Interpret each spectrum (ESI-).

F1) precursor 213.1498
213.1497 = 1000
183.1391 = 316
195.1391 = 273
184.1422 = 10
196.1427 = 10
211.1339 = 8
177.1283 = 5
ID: Composition C12H21O3-; not identified further. (p = 1.00). Energy setting: 27.5.
Assigned peaks: 183.1391 = C11H19O2- loss of CH2O; 195.1391 = C12H19O2- loss of H2O; 213.1497 = C12H21O3- precursor

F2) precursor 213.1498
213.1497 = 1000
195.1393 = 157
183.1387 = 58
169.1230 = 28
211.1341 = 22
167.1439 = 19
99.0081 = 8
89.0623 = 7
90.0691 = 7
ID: Composition C12H21O3-; not identified further. (p = 1.00). Energy setting: 27.5.
Assigned peaks: 99.0081 = C4H3O3-; 167.1439 = C11H19O- loss of CH2O2; 169.1230 = C10H17O2- loss of C2H4O; 183.1387 = C11H19O2- loss of CH2O; 195.1393 = C12H19O2- loss of H2O; 213.1497 = C12H21O3- precursor

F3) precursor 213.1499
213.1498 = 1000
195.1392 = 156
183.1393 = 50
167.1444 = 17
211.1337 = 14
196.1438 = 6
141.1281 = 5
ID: Composition C12H21O3-; not identified further. (p = 1.00). Energy setting: 27.5.
Assigned peaks: 167.1444 = C11H19O- loss of CH2O2; 183.1393 = C11H19O2- loss of CH2O; 195.1392 = C12H19O2- loss of H2O; 213.1498 = C12H21O3- precursor

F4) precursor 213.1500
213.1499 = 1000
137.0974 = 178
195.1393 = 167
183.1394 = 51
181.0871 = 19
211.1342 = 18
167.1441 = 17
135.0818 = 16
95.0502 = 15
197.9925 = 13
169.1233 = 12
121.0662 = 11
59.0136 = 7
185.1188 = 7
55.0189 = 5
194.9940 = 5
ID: Composition C12H21O3-; not identified further. (p = 1.00). Energy setting: 27.5.
Assigned peaks: 95.0502 = C6H7O-; 135.0818 = C9H11O- loss of C3H10O2; 137.0974 = C9H13O- loss of C3H8O2; 167.1441 = C11H19O- loss of CH2O2; 169.1233 = C10H17O2- loss of C2H4O; 183.1394 = C11H19O2- loss of CH2O; 195.1393 = C12H19O2- loss of H2O; 213.1499 = C12H21O3- precursor

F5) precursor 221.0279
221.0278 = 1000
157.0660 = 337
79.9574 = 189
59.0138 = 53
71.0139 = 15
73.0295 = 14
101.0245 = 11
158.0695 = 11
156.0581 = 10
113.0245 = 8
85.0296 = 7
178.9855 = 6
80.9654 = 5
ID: C11H9O3S-; most likely C11H10O3S as [M-H]-. No structure assigned. Class: Naphthalenes. (p = 1.00). Energy setting: 27.5.
Assigned peaks: 59.0138 = C2H3O2-; 71.0139 = C3H3O2-; 73.0295 = C3H5O2-; 157.0660 = C11H9O- loss of O2S; 221.0278 = C11H9O3S- precursor
Possible structures for C11H10O3S [M-H]- (probability): 0.24 2-methylnaphthalene-1-sulfonic acid, Cc1ccc2ccccc2c1S(=O)(=O)O; 0.05 4-Methyl-1-naphthalenesulfonic acid, Cc1ccc(S(=O)(=O)O)c2ccccc12; 0.04 6-methylnaphthalene-2-sulfonic acid, Cc1ccc2cc(S(=O)(=O)O)ccc2c1; 0.04 5-methylnaphthalene-1-sulfonic acid, Cc1cccc2c(S(=O)(=O)O)cccc12; 0.63 not listed

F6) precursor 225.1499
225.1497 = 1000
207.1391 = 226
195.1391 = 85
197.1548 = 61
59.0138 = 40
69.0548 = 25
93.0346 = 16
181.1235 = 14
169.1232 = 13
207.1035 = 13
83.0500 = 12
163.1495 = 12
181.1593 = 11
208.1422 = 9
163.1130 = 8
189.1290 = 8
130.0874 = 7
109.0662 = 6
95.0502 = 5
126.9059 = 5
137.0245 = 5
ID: C13H21O3-; most likely C13H22O3 as [M-H]-. No structure assigned. Class: Fatty Acyls. (p = 0.97). Energy setting: 27.5.
Assigned peaks: 59.0138 = C2H3O2-; 83.0500 = C5H7O-; 93.0346 = C6H5O-; 163.1495 = C12H19- loss of CH2O3; 169.1232 = C10H17O2- loss of C3H4O; 181.1235 = C11H17O2- loss of C2H4O; 181.1593 = C12H21O- loss of CO2; 195.1391 = C12H19O2- loss of CH2O; 197.1548 = C12H21O2- loss of CO; 207.1391 = C13H19O2- loss of H2O; 225.1497 = C13H21O3- precursor

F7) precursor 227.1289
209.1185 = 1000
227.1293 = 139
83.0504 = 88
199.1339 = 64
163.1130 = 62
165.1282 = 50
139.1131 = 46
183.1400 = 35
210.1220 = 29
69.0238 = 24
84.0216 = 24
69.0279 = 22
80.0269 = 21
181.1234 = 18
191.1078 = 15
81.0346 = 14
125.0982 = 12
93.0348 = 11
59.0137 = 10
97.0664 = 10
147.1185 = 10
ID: Composition C12H19O4-; not identified further. (p = 1.00). Energy setting: 27.5.
Assigned peaks: 83.0504 = C5H7O-; 139.1131 = C9H15O- loss of C3H4O3; 163.1130 = C11H15O- loss of CH2O2 + H2O; 165.1282 = C11H17O- loss of CH2O3; 199.1339 = C11H19O3- loss of CO; 209.1185 = C12H17O3- loss of H2O; 227.1293 = C12H19O4- precursor

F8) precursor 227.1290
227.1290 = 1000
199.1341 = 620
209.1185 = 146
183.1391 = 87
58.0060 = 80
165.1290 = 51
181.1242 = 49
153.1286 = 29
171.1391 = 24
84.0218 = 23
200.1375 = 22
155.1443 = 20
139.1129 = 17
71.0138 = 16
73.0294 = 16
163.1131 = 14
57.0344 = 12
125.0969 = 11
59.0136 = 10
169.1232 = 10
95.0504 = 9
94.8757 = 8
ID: Composition C12H19O4-; not identified further. (p = 1.00). Energy setting: 27.5.
Assigned peaks: 153.1286 = C10H17O- loss of C2H2O3; 165.1290 = C11H17O- loss of CH2O3; 181.1242 = C11H17O2- loss of CH2O2; 183.1391 = C11H19O2- loss of CO2; 199.1341 = C11H19O3- loss of CO; 209.1185 = C12H17O3- loss of H2O; 227.1290 = C12H19O4- precursor

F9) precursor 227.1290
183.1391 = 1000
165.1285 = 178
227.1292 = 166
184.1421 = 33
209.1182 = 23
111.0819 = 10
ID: Composition C12H19O4-; not identified further. Class: Fatty Acyls. (p = 1.00). Energy setting: 27.5.
Assigned peaks: 165.1285 = C11H17O- loss of CH2O3; 183.1391 = C11H19O2- loss of CO2; 227.1292 = C12H19O4- precursor

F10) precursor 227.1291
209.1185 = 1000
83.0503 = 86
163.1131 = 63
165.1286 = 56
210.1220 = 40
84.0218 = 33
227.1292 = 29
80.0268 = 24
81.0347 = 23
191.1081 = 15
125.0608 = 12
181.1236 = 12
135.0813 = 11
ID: Composition C12H19O4-; not identified further. (p = 1.00). Energy setting: 27.5.
Assigned peaks: 83.0503 = C5H7O-; 163.1131 = C11H15O- loss of CH2O2 + H2O; 165.1286 = C11H17O- loss of CH2O3; 209.1185 = C12H17O3- loss of H2O; 227.1292 = C12H19O4- precursor

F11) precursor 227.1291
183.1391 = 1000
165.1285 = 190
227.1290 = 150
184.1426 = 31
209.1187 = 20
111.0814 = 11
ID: Composition C12H19O4-; not identified further. Class: Fatty Acyls. (p = 1.00). Energy setting: 27.5.
Assigned peaks: 165.1285 = C11H17O- loss of CH2O3; 183.1391 = C11H19O2- loss of CO2; 227.1290 = C12H19O4- precursor

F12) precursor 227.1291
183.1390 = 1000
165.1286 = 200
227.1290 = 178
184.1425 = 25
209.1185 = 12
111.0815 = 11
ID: Composition C12H19O4-; not identified further. Class: Fatty Acyls. (p = 1.00). Energy setting: 27.5.
Assigned peaks: 165.1286 = C11H17O- loss of CH2O3; 183.1390 = C11H19O2- loss of CO2; 227.1290 = C12H19O4- precursor

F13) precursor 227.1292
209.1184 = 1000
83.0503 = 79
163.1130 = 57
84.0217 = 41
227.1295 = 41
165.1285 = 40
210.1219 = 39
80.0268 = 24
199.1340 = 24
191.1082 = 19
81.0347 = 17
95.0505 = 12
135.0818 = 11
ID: Composition C12H19O4-; not identified further. (p = 1.00). Energy setting: 27.5.
Assigned peaks: 83.0503 = C5H7O-; 163.1130 = C11H15O- loss of CH2O2 + H2O; 165.1285 = C11H17O- loss of CH2O3; 209.1184 = C12H17O3- loss of H2O; 227.1295 = C12H19O4- precursor

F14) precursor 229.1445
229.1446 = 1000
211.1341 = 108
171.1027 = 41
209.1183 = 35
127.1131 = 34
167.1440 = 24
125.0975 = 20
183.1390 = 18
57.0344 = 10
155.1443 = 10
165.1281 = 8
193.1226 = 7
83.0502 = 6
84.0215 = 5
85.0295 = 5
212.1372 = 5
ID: Composition C12H21O4-; not identified further. (p = 1.00). Energy setting: 27.5.
Assigned peaks: 57.0344 = C3H5O-; 83.0502 = C5H7O-; 85.0295 = C4H5O2-; 125.0975 = C8H13O-; 127.1131 = C8H15O-; 155.1443 = C10H19O- loss of C2H2O3; 165.1281 = C11H17O- loss of CH2O2 + H2O; 167.1440 = C11H19O- loss of CH2O3; 171.1027 = C9H15O3- loss of C3H6O; 183.1390 = C11H19O2- loss of CH2O2; 211.1341 = C12H19O3- loss of H2O; 229.1446 = C12H21O4- precursor

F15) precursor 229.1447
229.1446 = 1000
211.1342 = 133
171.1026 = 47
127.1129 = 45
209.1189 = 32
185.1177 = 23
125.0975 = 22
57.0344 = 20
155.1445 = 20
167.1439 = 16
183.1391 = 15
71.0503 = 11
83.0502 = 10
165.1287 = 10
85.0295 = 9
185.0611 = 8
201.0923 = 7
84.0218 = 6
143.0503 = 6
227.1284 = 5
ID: Composition C12H21O4-; not identified further. (p = 1.00). Energy setting: 27.5.
Assigned peaks: 57.0344 = C3H5O-; 71.0503 = C4H7O-; 83.0502 = C5H7O-; 85.0295 = C4H5O2-; 125.0975 = C8H13O-; 127.1129 = C8H15O-; 155.1445 = C10H19O- loss of C2H2O3; 165.1287 = C11H17O- loss of CH2O2 + H2O; 167.1439 = C11H19O- loss of CH2O3; 171.1026 = C9H15O3- loss of C3H6O; 183.1391 = C11H19O2- loss of CH2O2; 185.1177 = C10H17O3- loss of C2H4O; 211.1342 = C12H19O3- loss of H2O; 229.1446 = C12H21O4- precursor

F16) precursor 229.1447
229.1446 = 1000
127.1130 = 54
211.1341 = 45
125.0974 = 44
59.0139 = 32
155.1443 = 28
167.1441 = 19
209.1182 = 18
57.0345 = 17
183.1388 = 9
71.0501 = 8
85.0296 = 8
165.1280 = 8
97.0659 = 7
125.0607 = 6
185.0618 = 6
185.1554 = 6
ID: Composition C12H21O4-; not identified further. (p = 1.00). Energy setting: 27.5.
Assigned peaks: 57.0345 = C3H5O-; 59.0139 = C2H3O2-; 71.0501 = C4H7O-; 85.0296 = C4H5O2-; 97.0659 = C6H9O-; 125.0607 = C7H9O2-; 125.0974 = C8H13O-; 127.1130 = C8H15O-; 155.1443 = C10H19O- loss of C2H2O3; 165.1280 = C11H17O- loss of CH2O2 + H2O; 167.1441 = C11H19O- loss of CH2O3; 183.1388 = C11H19O2- loss of CH2O2; 185.1554 = C11H21O2- loss of CO2; 211.1341 = C12H19O3- loss of H2O; 229.1446 = C12H21O4- precursor

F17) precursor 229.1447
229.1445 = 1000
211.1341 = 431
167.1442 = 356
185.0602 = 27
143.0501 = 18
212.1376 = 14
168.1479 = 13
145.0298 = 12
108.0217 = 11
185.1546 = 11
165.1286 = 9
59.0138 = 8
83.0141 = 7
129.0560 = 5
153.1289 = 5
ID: Composition C12H21O4-; not identified further. Class: Fatty Acyls. (p = 1.00). Energy setting: 27.5.
Assigned peaks: 167.1442 = C11H19O- loss of CH2O3; 211.1341 = C12H19O3- loss of H2O; 229.1445 = C12H21O4- precursor

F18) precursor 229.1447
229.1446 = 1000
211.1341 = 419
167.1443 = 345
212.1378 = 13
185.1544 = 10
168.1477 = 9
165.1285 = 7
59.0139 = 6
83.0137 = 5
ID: Composition C12H21O4-; not identified further. Class: Fatty Acyls. (p = 1.00). Energy setting: 27.5.
Assigned peaks: 167.1443 = C11H19O- loss of CH2O3; 211.1341 = C12H19O3- loss of H2O; 229.1446 = C12H21O4- precursor

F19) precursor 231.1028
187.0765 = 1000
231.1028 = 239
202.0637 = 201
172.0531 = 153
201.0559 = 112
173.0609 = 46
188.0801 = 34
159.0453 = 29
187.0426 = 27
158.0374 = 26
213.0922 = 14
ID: C14H15O3-; most likely C14H16O3 as [M-H]-. No structure assigned. (p = 0.99). Energy setting: 27.5.
Assigned peaks: 172.0531 = C11H8O2-•; 173.0609 = C11H9O2- loss of C3H6O; 187.0765 = C12H11O2- loss of C2H4O; 201.0559 = C12H9O3- loss of C2H6; 202.0637 = C12H10O3-•; 231.1028 = C14H15O3- precursor

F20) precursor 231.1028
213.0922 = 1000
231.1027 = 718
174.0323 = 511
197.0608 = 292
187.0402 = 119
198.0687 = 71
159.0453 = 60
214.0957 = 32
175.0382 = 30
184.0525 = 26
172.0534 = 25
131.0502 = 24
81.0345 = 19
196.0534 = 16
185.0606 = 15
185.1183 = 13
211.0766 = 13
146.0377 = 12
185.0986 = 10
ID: C14H15O3-; most likely C14H16O3 as [M-H]-. No structure assigned. (p = 0.99). Energy setting: 27.5.
Assigned peaks: 159.0453 = C10H7O2- loss of C4H8O; 174.0323 = C10H6O3-•; 187.0402 = C11H7O3- loss of C3H8; 197.0608 = C13H9O2- loss of CH6O; 213.0922 = C14H13O2- loss of H2O; 231.1027 = C14H15O3- precursor

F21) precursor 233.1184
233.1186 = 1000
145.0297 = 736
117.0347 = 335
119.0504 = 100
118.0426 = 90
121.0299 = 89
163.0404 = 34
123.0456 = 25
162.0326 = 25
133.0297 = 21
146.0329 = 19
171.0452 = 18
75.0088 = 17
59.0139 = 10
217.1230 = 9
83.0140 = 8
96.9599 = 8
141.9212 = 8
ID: Composition C14H17O3-; not identified further. Class: Cinnamic acids and derivatives. (p = 1.00). Energy setting: 27.5.
Assigned peaks: 117.0347 = C8H5O-; 118.0426 = C8H6O-•; 119.0504 = C8H7O-; 121.0299 = C7H5O2-; 145.0297 = C9H5O2- loss of C5H12O; 163.0404 = C9H7O3- loss of C5H10; 233.1186 = C14H17O3- precursor

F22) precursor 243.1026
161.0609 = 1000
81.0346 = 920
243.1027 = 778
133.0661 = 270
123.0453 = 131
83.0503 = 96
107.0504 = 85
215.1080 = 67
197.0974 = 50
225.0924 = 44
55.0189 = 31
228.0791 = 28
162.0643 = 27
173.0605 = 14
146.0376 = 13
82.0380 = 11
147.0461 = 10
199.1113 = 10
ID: Composition C15H15O3-; not identified further. (p = 1.00). Energy setting: 27.5.
Assigned peaks: 81.0346 = C5H5O-; 83.0503 = C5H7O-; 107.0504 = C7H7O-; 123.0453 = C7H7O2-; 133.0661 = C9H9O-; 161.0609 = C10H9O2- loss of C5H6O; 197.0974 = C14H13O- loss of CH2O2; 215.1080 = C14H15O2- loss of CO; 225.0924 = C15H13O2- loss of H2O; 243.1027 = C15H15O3- precursor

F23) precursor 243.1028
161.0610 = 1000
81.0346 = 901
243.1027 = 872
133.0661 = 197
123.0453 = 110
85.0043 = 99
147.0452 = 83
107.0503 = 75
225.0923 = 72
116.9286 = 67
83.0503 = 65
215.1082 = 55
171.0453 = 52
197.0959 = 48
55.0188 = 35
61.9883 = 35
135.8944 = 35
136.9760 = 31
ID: Composition C15H15O3-; not identified further. (p = 1.00). Energy setting: 27.5.
Assigned peaks: 81.0346 = C5H5O-; 83.0503 = C5H7O-; 107.0503 = C7H7O-; 123.0453 = C7H7O2-; 133.0661 = C9H9O-; 147.0452 = C9H7O2- loss of C6H8O; 161.0610 = C10H9O2- loss of C5H6O; 171.0453 = C11H7O2- loss of C4H8O; 215.1082 = C14H15O2- loss of CO; 225.0923 = C15H13O2- loss of H2O; 243.1027 = C15H15O3- precursor

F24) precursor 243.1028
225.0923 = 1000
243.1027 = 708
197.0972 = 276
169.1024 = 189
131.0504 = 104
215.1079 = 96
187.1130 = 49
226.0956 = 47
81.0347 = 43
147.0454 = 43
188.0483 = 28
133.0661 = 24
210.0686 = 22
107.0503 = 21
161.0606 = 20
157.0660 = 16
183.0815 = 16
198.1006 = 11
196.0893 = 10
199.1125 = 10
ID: Composition C15H15O3-; not identified further. (p = 1.00). Energy setting: 27.5.
Assigned peaks: 81.0347 = C5H5O-; 131.0504 = C9H7O-; 147.0454 = C9H7O2- loss of C6H8O; 169.1024 = C13H13- loss of C2H2O3; 187.1130 = C13H15O- loss of C2O2; 197.0972 = C14H13O- loss of CH2O2; 215.1079 = C14H15O2- loss of CO; 225.0923 = C15H13O2- loss of H2O; 243.1027 = C15H15O3- precursor

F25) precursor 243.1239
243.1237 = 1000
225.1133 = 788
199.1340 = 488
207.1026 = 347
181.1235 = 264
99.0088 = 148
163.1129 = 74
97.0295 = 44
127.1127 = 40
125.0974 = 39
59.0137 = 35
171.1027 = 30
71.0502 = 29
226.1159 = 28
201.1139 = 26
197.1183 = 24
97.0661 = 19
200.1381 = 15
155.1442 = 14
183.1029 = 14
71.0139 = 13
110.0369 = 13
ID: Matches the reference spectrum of 4-Oxododecanedioic acid. Formula C12H20O5, ion [M-H]-, structure O=C(O)CCCCCCCC(=O)CCC(=O)O. A positional isomer or stereoisomer could give the same spectrum. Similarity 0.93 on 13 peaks. Energy setting: 27.5.
Assigned peaks: 59.0137 = C2H3O2- acetate or sugar cross-ring ion; 71.0502 = C4H7O-; 97.0295 = C5H5O2-; 99.0088 = C4H3O3-; 125.0974 = C8H13O-; 155.1442 = C10H19O- loss of C2O4; 163.1129 = C11H15O- loss of CH4O4; 181.1235 = C11H17O2- loss of CH2O3; 183.1029 = C10H15O3- loss of C2H4O2; 197.1183 = C11H17O3- loss of CH2O2; 199.1340 = C11H19O3- loss of CO2; 201.1139 = C10H17O4- loss of C2H2O; 207.1026 = C12H15O3- loss of 2 H2O; 225.1133 = C12H17O4- loss of H2O; 243.1237 = C12H19O5- precursor

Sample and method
Source given for the study: Leonurus japonicus
Instrument: Q Exactive
Data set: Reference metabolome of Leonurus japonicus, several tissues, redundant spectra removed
